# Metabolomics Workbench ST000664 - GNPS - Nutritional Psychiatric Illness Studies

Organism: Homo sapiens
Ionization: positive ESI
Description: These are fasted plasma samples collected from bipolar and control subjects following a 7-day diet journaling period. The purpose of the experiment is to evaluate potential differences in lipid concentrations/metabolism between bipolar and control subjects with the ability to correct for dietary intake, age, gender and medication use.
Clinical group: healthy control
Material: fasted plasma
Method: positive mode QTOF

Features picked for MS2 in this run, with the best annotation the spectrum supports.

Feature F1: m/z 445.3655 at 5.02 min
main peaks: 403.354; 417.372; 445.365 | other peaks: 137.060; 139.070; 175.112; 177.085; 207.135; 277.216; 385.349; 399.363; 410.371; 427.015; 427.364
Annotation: Ion formula C29H49O3+; adduct and structure open. Likely class: Prenol lipids. (p = 0.97).
Possible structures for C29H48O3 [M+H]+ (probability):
- 17% CC(=O)Oc1cc(C)c2c(c1)CCC(C)(CCCC(C)CCCC(C)CCCC(C)C)O2
- 5% CC(=CCC1=C(C)C(=O)C2(C)OC2(C)C1=O)CCCC(C)CCCC(C)CCCC(C)C
- 3% Cc1c(C)c2c(c(C)c1O)CC(=O)C(C)(CCCC(C)CCCC(C)CCCC(C)C)O2
- 75% other

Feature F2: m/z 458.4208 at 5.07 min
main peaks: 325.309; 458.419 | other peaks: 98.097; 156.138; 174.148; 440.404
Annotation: C27H56NO4+; most likely C27H55NO4 as [M+H]+. No structure assigned. Likely class: Fatty Acyls. (p = 0.94).
Possible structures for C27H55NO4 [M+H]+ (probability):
- 10% CCCCCCCCCCCCCCCCCC(=O)OC(C)CN(CC(C)O)CC(C)O (in silico)
- 90% other

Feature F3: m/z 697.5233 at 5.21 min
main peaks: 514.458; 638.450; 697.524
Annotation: Lipid SM 32:1;O2 (C37H75N2O6P, [M+Na]+); chains and positions are not fixed. (p = 0.97)

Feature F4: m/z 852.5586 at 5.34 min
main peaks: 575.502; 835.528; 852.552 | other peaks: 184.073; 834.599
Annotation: Lipid: PI 34:2 (C43H79O13P, [M+NH4]+).

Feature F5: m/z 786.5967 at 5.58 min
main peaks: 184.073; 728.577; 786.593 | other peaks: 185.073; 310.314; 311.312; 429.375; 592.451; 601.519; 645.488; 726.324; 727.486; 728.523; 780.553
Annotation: Lipid: PC 36:2 (C44H84NO8P, [M+H]+).

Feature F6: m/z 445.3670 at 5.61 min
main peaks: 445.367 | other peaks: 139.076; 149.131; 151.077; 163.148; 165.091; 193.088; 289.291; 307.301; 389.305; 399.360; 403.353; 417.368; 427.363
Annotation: Ion formula C29H49O3+; adduct and structure open. (p = 0.98).
Possible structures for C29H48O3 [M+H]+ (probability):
- 6% CC(=CCC1=C(C)C(=O)C2(C)OC2(C)C1=O)CCCC(C)CCCC(C)CCCC(C)C
- 4% Cc1c(C)c2c(c(C=O)c1O)CCC(C)(CCCC(C)CCCC(C)CCCC(C)C)O2
- 90% other

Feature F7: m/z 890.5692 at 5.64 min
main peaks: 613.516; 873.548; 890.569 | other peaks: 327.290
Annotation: Assigned ions: 873.548 C46H82O13P+, 327.290 C20H39O3+. C46H85NO13P+; most likely C46H81O13P as [M+NH4]+. No structure assigned. Likely class: Glycerophospholipids. (p = 0.99)

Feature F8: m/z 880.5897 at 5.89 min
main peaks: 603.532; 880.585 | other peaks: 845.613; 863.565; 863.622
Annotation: Peaks explained: 863.565 C45H84O13P+, 603.532 C39H71O4+. Lipid: PI 36:2 (C45H83O13P, [M+NH4]+).

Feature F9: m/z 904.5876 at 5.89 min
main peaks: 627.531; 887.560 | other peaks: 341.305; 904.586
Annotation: C47H87NO13P+; most likely C47H83O13P as [M+NH4]+. No structure assigned. Likely class: Glycerophospholipids. (p = 0.99)

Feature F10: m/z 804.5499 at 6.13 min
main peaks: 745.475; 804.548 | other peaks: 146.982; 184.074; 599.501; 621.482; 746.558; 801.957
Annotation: C44H80NNaO8P+; most likely C44H80NO8P as [M+Na]+. No structure assigned. Likely class: Glycerophospholipids. (p = 0.91)

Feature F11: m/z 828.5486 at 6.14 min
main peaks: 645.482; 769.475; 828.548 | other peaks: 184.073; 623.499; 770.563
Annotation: C46H80NNaO8P+; most likely C46H80NO8P as [M+Na]+. No structure assigned. Likely class: Glycerophospholipids. (p = 0.92)

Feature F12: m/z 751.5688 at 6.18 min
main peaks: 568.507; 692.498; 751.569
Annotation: Lipid SM 36:2;O2 (C41H81N2O6P, [M+Na]+); chains and positions are not fixed. (p = 0.97)

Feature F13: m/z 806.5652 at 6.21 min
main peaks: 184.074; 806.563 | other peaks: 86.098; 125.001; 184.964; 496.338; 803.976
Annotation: Level 3: PC 38:6 | C46H80NO8P | [M+H]+.

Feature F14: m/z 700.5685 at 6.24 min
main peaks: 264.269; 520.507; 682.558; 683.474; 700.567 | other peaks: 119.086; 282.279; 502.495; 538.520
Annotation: Head-group and chain ions give hexosylceramide: HexCer 18:1;O2/16:0, C40H77NO8, [M+H]+.

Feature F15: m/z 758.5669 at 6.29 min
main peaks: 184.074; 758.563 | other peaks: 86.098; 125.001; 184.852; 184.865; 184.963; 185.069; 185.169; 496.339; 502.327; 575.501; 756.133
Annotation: [M+H]+ of PC 34:2, C42H80NO8P (rule-based lipid annotation). Only the total of carbons and double bonds is known.

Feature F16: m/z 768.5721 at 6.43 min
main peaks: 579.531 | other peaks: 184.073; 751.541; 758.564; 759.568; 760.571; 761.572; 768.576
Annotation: phosphatidylglycerol (or its isomer BMP); PG 34:0; C40H79O10P; [M+NH4]+.

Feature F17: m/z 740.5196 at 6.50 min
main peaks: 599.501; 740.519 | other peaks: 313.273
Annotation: Ion formula C41H75NO8P+; adduct and structure open. Likely class: Glycerophospholipids. (p = 1.00)

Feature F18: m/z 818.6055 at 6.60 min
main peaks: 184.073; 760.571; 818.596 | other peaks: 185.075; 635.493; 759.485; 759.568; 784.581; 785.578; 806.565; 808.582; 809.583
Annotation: Fragment formulas: 760.571 C45H79NO6P+, 184.073 C5H15NO4P+. Lipid: PC O-40:7 (C48H84NO7P, [M+H]+).

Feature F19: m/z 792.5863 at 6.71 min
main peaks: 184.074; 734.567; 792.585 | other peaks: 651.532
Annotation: Lipid: PC O-38:6 (C46H82NO7P, [M+H]+).

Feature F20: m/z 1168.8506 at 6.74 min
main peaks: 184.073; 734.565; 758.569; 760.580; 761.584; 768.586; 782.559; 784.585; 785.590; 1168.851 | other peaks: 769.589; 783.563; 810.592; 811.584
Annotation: Not annotated.

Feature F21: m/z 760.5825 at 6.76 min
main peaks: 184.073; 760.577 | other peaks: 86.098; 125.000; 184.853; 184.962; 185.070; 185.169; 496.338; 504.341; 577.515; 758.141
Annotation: Level 3: PC 34:1 | C42H82NO8P | [M+H]+. May be an in-source fragment of F20.

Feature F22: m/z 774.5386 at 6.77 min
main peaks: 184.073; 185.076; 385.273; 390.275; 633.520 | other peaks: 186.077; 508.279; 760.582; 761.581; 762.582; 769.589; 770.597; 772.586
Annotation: Ion formula C45H77NO7P+; adduct and structure open. Likely class: Glycerophospholipids. (p = 0.99)

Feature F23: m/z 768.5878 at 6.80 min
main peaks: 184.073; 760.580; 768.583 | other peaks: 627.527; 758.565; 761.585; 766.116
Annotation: Level 3: PC O-36:4 | C44H82NO7P | [M+H]+. Sum composition; the individual chains are not resolved. May be an in-source fragment of F20.

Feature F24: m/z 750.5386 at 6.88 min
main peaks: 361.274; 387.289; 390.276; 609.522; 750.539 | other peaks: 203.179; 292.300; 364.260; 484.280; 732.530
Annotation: Fragments: 732.530 C43H75NO6P+, 484.280 C25H43NO6P+, 390.276 C20H41NO4P+, 387.289 C25H39O3+, 364.260 C18H39NO4P+, 361.274 C23H37O3+. C43H77NO7P+; most likely C43H76NO7P as [M+H]+. No structure assigned. (p = 0.99)

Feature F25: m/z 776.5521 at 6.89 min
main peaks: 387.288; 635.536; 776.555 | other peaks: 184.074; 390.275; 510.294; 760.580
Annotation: Ion formula C45H79NO7P+; adduct and structure open. Likely class: Glycerophospholipids. (p = 0.99)

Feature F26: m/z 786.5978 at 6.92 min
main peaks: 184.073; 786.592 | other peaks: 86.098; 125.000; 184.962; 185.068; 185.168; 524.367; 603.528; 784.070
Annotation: PC 36:2, C44H84NO8P, [M+H]+; phosphatidylcholine by its class-specific fragments. Sum composition; the individual chains are not resolved.

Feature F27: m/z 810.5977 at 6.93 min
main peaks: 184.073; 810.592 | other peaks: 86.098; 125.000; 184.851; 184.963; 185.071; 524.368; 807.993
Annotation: Level 3: PC 38:4 | C46H84NO8P | [M+H]+.

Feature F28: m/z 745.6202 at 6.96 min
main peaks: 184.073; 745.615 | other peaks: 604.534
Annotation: Lipid: SM 37:1;O2 (C42H85N2O6P, [M+H]+). Sum composition; the individual chains are not resolved.

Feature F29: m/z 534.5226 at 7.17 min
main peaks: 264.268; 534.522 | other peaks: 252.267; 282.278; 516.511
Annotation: Ion formula C35H68NO2+; adduct and structure open. Likely class: Sphingolipids. (p = 1.00)

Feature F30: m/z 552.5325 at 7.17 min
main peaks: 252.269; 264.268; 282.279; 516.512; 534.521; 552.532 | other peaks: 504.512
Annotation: Level 3: Cer 18:1;O2/17:0 | C35H69NO3 | [M+H]+.
